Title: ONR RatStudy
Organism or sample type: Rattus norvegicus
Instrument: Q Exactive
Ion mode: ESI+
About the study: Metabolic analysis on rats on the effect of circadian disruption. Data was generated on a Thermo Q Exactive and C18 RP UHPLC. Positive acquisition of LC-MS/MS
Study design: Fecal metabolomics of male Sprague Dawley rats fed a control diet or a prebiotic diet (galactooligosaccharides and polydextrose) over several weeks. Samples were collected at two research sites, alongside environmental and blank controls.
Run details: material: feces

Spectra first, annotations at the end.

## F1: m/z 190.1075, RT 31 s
55.0547 84 C4H7+
60.0449 164 C2H6NO+
67.0545 58 C5H7+
70.0654 102 C4H8N+
72.0811 126 C4H10N+
84.0445 259 C4H6NO+
84.0809 319 C5H10N+
85.0649 367 C5H9O+
86.0965 229 C5H12N+
100.0757 128 C5H10NO+ loss of C3H6O3
101.0596 111 C5H9O2+ loss of C3H7NO2
102.0550 198 C4H8NO2+ loss of C4H8O2
102.0913 308 C5H12NO+ loss of C3H4O3
105.9630 822
111.0441 55 C6H7O2+ loss of C2H9NO2
120.0808 108
121.9660 127
123.0917 103
130.0498 999 C5H8NO3+ loss of C3H8O
130.0863 165 C6H12NO2+ loss of C2H4O2
131.0544 53
139.9817 67
144.1019 573 C7H14NO2+ loss of CH2O2
145.1051 59
148.0604 198 C5H10NO4+ loss of C3H6
148.0967 193 C6H14NO3+ loss of C2H2O
149.1083 69
149.9526 259
154.0862 292 C8H12NO2+ loss of 2 H2O
157.0645 160
159.1075 87
162.0547 75
167.9633 191
167.9773 109
172.0968 384 C8H14NO3+ loss of H2O
190.1075 67 precursor
## F2: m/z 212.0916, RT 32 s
55.0547 232 C4H7+
69.0702 57 C5H9+
70.0655 146 C4H8N+
71.0494 52 C4H7O+
72.0811 63 C4H10N+
83.0493 141 C5H7O+
84.0445 52 C4H6NO+
84.0809 298 C5H10N+
86.0965 136
101.0598 459 C5H9O2+
102.0631 59
105.0335 77 C7H5O+
110.0601 103 C6H8NO+
111.0635 84
112.0393 683 C5H6NO2+
120.0809 193 C8H10N+ loss of C2H4O4
126.0914 69 C7H12NO+ loss of C3H2O3
129.1024 113
136.0756 111 C8H10NO+ loss of C2H4O3
149.0597 83 C9H9O2+ loss of CH5NO2
152.0704 149 C8H10NO2+ loss of C2H4O2
153.0543 53 C8H9O3+ loss of C2H5NO
164.9846 52
166.0850 58 C9H12NO2+ loss of CH2O2
167.0699 67 C9H11O3+ loss of CH3NO
167.1180 129
169.9895 80
183.0711 104
183.1136 98
187.9989 62
189.0069 221
194.0795 62 C10H12NO3+ loss of H2O
195.0646 53 C10H11O4+ loss of NH3
195.1141 55
207.0179 73
212.0914 999 precursor
## F3: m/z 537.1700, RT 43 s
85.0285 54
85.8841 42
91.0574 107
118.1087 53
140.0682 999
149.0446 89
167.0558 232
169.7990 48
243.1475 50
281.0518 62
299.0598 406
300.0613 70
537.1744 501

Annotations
F1 (190.1075): The ion is C8H16NO4+. Likely class: Carboxylic acids and derivatives.
F2 (212.0916): Ion formula probably C10H14NO4+.
F3 (537.1700): Unknown.
